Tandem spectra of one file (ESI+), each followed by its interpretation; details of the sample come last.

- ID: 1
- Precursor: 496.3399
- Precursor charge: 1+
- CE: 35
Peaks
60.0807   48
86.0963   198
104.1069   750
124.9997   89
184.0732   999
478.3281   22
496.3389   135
LPC 16:0, C24H50NO7P, [M+H]+; lysophosphatidylcholine by its class-specific fragments. tR 8.6 min.
Fragment ions: 60.0807 C3H10N+; 86.0963 C5H12N+; 104.1069 C5H14NO+; 124.9997 C2H6O4P+; 184.0732 C5H15NO4P+; 496.3389 C24H51NO7P+ (precursor)

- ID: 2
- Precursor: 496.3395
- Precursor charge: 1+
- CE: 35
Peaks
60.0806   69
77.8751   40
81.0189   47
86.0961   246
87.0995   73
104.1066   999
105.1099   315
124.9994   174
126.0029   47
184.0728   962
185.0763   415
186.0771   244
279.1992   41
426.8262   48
Lipid: LPC 16:0 (C24H50NO7P, [M+H]+). tR 8.5 min.
Fragment ions: 60.0806 C3H10N+; 81.0189 CH5O4+; 86.0961 C5H12N+; 104.1066 C5H14NO+; 124.9994 C2H6O4P+; 184.0728 C5H15NO4P+

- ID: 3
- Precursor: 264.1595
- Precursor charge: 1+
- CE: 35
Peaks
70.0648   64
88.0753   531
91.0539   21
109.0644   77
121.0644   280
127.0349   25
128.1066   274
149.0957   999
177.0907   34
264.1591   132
The ion is C15H22NO3+. Class: Organooxygen compounds. Confidence 1.00. tR 8.4 min.
Fragment ions: 70.0648 C4H8N+; 88.0753 C4H10NO+; 109.0644 C7H9O+; 121.0644 C8H9O+; 128.1066 C7H14NO+; 149.0957 C10H13O+; 264.1591 C15H22NO3+ (precursor)

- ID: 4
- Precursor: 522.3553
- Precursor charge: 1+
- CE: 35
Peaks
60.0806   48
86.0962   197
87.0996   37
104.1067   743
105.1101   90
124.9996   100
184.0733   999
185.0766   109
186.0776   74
Lipid: LPC 18:1 (C26H52NO7P, [M+H]+). Double-bond position and branching are not determined. tR 8.6 min.
Fragment ions: 60.0806 C3H10N+; 86.0962 C5H12N+; 104.1067 C5H14NO+; 124.9996 C2H6O4P+; 184.0733 C5H15NO4P+

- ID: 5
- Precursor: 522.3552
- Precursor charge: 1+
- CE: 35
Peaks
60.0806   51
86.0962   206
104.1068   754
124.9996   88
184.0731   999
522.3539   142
lysophosphatidylcholine; LPC 18:1; C26H52NO7P; [M+H]+. tR 8.4 min.
Fragment ions: 60.0806 C3H10N+; 86.0962 C5H12N+; 104.1068 C5H14NO+; 124.9996 C2H6O4P+; 184.0731 C5H15NO4P+; 522.3539 C26H53NO7P+ (precursor)

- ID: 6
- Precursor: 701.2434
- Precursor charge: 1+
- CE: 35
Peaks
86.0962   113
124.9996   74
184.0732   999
Unknown. tR 8.4 min.

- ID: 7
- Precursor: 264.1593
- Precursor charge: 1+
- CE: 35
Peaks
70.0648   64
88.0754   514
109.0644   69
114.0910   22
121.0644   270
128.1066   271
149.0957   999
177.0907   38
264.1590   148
The ion is C15H22NO3+. Confidence 1.00. tR 8.5 min.
Fragment ions: 70.0648 C4H8N+; 88.0754 C4H10NO+; 109.0644 C7H9O+; 121.0644 C8H9O+; 128.1066 C7H14NO+; 149.0957 C10H13O+; 264.1590 C15H22NO3+ (precursor)

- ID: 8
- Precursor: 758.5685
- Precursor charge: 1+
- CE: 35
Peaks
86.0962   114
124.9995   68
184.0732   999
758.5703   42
[M+H]+ of PC 34:2, C42H80NO8P. Confidence 0.98. tR 8.5 min.
Fragment ions: 86.0962 C5H12N+; 124.9995 C2H6O4P+; 184.0732 C5H15NO4P+; 758.5703 C42H81NO8P+ (precursor)

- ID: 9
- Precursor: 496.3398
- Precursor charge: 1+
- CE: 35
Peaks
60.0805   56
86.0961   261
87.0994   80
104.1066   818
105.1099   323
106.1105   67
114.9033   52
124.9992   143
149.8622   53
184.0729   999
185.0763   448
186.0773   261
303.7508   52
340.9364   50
LPC 16:0, C24H50NO7P, [M+H]+; lysophosphatidylcholine by its class-specific fragments. tR 8.6 min.
Fragment ions: 60.0805 C3H10N+; 86.0961 C5H12N+; 104.1066 C5H14NO+; 124.9992 C2H6O4P+; 184.0729 C5H15NO4P+

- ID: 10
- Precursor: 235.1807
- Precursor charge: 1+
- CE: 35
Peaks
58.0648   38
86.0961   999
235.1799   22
Ion C14H23N2O+, likely [M+H]+ of C14H22N2O; structure open. Confidence 0.99. tR 8.4 min.
Fragment ions: 86.0961 C5H12N+; 235.1799 C14H23N2O+ (precursor)

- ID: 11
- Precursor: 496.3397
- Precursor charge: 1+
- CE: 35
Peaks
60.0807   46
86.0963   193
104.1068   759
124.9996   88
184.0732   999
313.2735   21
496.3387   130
LPC 16:0, C24H50NO7P, [M+H]+; lysophosphatidylcholine by its class-specific fragments. tR 8.4 min.
Fragment ions: 60.0807 C3H10N+; 86.0963 C5H12N+; 104.1068 C5H14NO+; 124.9996 C2H6O4P+; 184.0732 C5H15NO4P+; 496.3387 C24H51NO7P+ (precursor)

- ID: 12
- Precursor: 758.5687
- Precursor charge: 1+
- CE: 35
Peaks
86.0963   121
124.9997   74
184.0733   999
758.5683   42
[M+H]+ of PC 34:2, C42H80NO8P (rule-based lipid annotation). tR 8.6 min.
Fragment ions: 86.0963 C5H12N+; 124.9997 C2H6O4P+; 184.0733 C5H15NO4P+; 758.5683 C42H81NO8P+ (precursor)

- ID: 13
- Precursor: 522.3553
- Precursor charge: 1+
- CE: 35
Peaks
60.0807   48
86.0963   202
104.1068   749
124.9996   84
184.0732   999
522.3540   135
lysophosphatidylcholine; LPC 18:1; C26H52NO7P; [M+H]+. Double-bond position and branching are not determined. tR 8.6 min.
Fragment ions: 60.0807 C3H10N+; 86.0963 C5H12N+; 104.1068 C5H14NO+; 124.9996 C2H6O4P+; 184.0732 C5H15NO4P+; 522.3540 C26H53NO7P+ (precursor)

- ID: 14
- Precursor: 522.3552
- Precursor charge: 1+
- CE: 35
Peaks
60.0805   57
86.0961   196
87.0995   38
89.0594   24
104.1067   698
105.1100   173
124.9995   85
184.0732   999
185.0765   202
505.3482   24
[M+H]+ of LPC 18:1, C26H52NO7P (rule-based lipid annotation). tR 8.4 min.
Fragment ions: 60.0805 C3H10N+; 86.0961 C5H12N+; 104.1067 C5H14NO+; 124.9995 C2H6O4P+; 184.0732 C5H15NO4P+

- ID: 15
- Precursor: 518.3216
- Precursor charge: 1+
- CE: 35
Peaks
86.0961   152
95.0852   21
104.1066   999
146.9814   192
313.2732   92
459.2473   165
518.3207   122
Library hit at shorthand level: LPC 16:0 | C24H50NO7P | [M+Na]+. Branching and the place of the chain on the backbone are not determined. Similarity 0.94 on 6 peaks. tR 8.6 min.
Fragment ions: 86.0961 C5H12N+; 95.0852 C7H11+; 104.1066 C5H14NO+; 146.9814 C2H5NaO4P+; 313.2732 C19H37O3+; 459.2473 C21H41NaO7P+ (C3H9N lost); 518.3207 C24H50NNaO7P+ (precursor)

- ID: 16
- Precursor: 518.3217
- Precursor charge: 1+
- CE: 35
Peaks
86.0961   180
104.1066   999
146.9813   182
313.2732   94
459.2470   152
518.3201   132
C24H50NO7P, seen as [M+Na]+: LPC 16:0. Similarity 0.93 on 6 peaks. tR 8.5 min.
Fragment ions: 86.0961 C5H12N+; 104.1066 C5H14NO+; 146.9813 C2H5NaO4P+; 313.2732 C19H37O3+; 459.2470 C21H41NaO7P+ (C3H9N lost); 518.3201 C24H50NNaO7P+ (precursor)

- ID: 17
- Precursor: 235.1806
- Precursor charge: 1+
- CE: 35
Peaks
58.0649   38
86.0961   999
Ion C14H23N2O+, likely [M+H]+ of C14H22N2O; structure open. Confidence 0.99. tR 8.5 min.
Fragment ions: 86.0961 C5H12N+

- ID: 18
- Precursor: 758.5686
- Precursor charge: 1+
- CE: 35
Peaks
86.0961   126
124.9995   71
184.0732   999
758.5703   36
Fragments are those of a phosphatidylcholine. Mass fits PC 34:2, C42H80NO8P, as [M+H]+. tR 8.5 min.
Fragment ions: 86.0961 C5H12N+; 124.9995 C2H6O4P+; 184.0732 C5H15NO4P+; 758.5703 C42H81NO8P+ (precursor)

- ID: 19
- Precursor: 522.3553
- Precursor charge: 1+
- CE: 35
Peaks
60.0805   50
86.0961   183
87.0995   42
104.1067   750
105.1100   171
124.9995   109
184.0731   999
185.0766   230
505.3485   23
Fragments are those of a lysophosphatidylcholine. Mass fits LPC 18:1, C26H52NO7P, as [M+H]+. tR 8.6 min.
Fragment ions: 60.0805 C3H10N+; 86.0961 C5H12N+; 104.1067 C5H14NO+; 124.9995 C2H6O4P+; 184.0731 C5H15NO4P+

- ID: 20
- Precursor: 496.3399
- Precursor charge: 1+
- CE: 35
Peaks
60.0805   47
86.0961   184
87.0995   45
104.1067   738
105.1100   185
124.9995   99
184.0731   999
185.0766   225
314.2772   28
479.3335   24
Fragments are those of a lysophosphatidylcholine. Mass fits LPC 16:0, C24H50NO7P, as [M+H]+. tR 8.5 min.
Fragment ions: 60.0805 C3H10N+; 86.0961 C5H12N+; 104.1067 C5H14NO+; 124.9995 C2H6O4P+; 184.0731 C5H15NO4P+

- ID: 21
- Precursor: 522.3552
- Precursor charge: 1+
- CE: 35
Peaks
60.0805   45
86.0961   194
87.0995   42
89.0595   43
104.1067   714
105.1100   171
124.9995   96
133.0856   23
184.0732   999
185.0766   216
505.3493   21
Fragments are those of a lysophosphatidylcholine. Mass fits LPC 18:1, C26H52NO7P, as [M+H]+. tR 8.5 min.
Fragment ions: 60.0805 C3H10N+; 86.0961 C5H12N+; 104.1067 C5H14NO+; 124.9995 C2H6O4P+; 184.0732 C5H15NO4P+

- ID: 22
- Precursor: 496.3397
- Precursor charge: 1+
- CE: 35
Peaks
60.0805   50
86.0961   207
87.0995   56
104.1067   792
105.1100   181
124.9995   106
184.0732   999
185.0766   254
Lipid: LPC 16:0 (C24H50NO7P, [M+H]+). The spectrum gives chain length, not branching or attachment site. tR 8.4 min.
Fragment ions: 60.0805 C3H10N+; 86.0961 C5H12N+; 104.1067 C5H14NO+; 124.9995 C2H6O4P+; 184.0732 C5H15NO4P+

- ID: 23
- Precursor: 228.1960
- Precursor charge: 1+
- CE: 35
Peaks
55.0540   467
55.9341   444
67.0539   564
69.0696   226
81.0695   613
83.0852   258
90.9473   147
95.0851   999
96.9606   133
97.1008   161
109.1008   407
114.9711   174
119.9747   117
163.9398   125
The ion is C13H26NO2+. Confidence 0.98. tR 8.6 min.
Fragment ions: 55.0540 C4H7+; 67.0539 C5H7+; 69.0696 C5H9+; 81.0695 C6H9+; 83.0852 C6H11+; 95.0851 C7H11+; 97.1008 C7H13+; 109.1008 C8H13+

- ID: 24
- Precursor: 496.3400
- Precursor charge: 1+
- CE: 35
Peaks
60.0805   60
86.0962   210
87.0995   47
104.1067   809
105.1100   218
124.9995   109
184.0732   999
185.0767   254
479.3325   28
Lipid: LPC 16:0 (C24H50NO7P, [M+H]+). tR 8.6 min.
Fragment ions: 60.0805 C3H10N+; 86.0962 C5H12N+; 104.1067 C5H14NO+; 124.9995 C2H6O4P+; 184.0732 C5H15NO4P+

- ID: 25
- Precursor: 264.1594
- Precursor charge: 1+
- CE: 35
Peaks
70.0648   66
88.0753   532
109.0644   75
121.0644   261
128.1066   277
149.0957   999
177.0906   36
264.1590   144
The ion is C15H22NO3+. Confidence 1.00. tR 8.6 min.
Fragment ions: 70.0648 C4H8N+; 88.0753 C4H10NO+; 109.0644 C7H9O+; 121.0644 C8H9O+; 128.1066 C7H14NO+; 149.0957 C10H13O+; 264.1590 C15H22NO3+ (precursor)

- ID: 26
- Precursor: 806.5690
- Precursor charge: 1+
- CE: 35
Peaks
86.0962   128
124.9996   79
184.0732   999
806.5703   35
Fragments are those of a phosphatidylcholine. Mass fits PC 38:6, C46H80NO8P, as [M+H]+. tR 8.6 min.
Fragment ions: 86.0962 C5H12N+; 124.9996 C2H6O4P+; 184.0732 C5H15NO4P+; 806.5703 C46H81NO8P+ (precursor)

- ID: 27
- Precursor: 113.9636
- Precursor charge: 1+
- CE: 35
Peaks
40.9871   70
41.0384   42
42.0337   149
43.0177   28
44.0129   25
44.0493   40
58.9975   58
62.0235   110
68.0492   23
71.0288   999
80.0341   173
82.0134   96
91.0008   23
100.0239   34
Not annotated. tR 8.5 min.

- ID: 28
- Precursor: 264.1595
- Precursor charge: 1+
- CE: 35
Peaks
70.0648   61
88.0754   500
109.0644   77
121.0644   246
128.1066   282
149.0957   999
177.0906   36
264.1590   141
The ion is C15H22NO3+. Class: Organooxygen compounds. Confidence 1.00. tR 8.5 min.
Fragment ions: 70.0648 C4H8N+; 88.0754 C4H10NO+; 109.0644 C7H9O+; 121.0644 C8H9O+; 128.1066 C7H14NO+; 149.0957 C10H13O+; 264.1590 C15H22NO3+ (precursor)

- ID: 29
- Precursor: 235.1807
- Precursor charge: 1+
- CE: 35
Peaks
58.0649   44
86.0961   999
Ion C14H23N2O+, likely [M+H]+ of C14H22N2O; structure open. Confidence 0.99. tR 8.5 min.
Fragment ions: 58.0649 C3H8N+; 86.0961 C5H12N+

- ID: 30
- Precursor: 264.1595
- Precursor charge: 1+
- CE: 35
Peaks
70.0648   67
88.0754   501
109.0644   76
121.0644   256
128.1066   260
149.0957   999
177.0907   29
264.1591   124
The ion is C15H22NO3+. Class: Organooxygen compounds. Confidence 1.00. tR 8.6 min.
Fragment ions: 70.0648 C4H8N+; 88.0754 C4H10NO+; 109.0644 C7H9O+; 121.0644 C8H9O+; 128.1066 C7H14NO+; 149.0957 C10H13O+; 264.1591 C15H22NO3+ (precursor)

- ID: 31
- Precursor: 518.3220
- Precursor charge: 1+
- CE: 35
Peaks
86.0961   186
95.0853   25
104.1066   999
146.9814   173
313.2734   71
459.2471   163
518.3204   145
Lipid LPC 16:0 (C24H50NO7P, [M+Na]+), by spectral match. The spectrum gives chain length, not branching or attachment site. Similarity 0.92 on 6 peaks. tR 8.6 min.
Fragment ions: 86.0961 C5H12N+; 95.0853 C7H11+; 104.1066 C5H14NO+; 146.9814 C2H5NaO4P+; 313.2734 C19H37O3+; 459.2471 C21H41NaO7P+ (C3H9N lost); 518.3204 C24H50NNaO7P+ (precursor)

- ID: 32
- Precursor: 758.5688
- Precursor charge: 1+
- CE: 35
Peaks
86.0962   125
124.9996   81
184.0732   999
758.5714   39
[M+H]+ of PC 34:2, C42H80NO8P. Confidence 0.98. tR 8.4 min.
Fragment ions: 86.0962 C5H12N+; 124.9996 C2H6O4P+; 184.0732 C5H15NO4P+; 758.5714 C42H81NO8P+ (precursor)

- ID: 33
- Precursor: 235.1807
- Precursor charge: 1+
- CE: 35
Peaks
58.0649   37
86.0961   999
Ion C14H23N2O+, likely [M+H]+ of C14H22N2O; structure open. Confidence 0.99. tR 8.6 min.
Fragment ions: 86.0961 C5H12N+

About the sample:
Sample origin: Homo sapiens
Instrument: Thermo Orbitrap Fusion Lumos Tribrid
Treatment: CD19 CAR T cell therapy
Material: bone marrow serum
Method: reversed-phase positive
Time: day 28 after CAR T infusion
Clinical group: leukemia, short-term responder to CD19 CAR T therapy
This injection: outcome: Short term responders
Project: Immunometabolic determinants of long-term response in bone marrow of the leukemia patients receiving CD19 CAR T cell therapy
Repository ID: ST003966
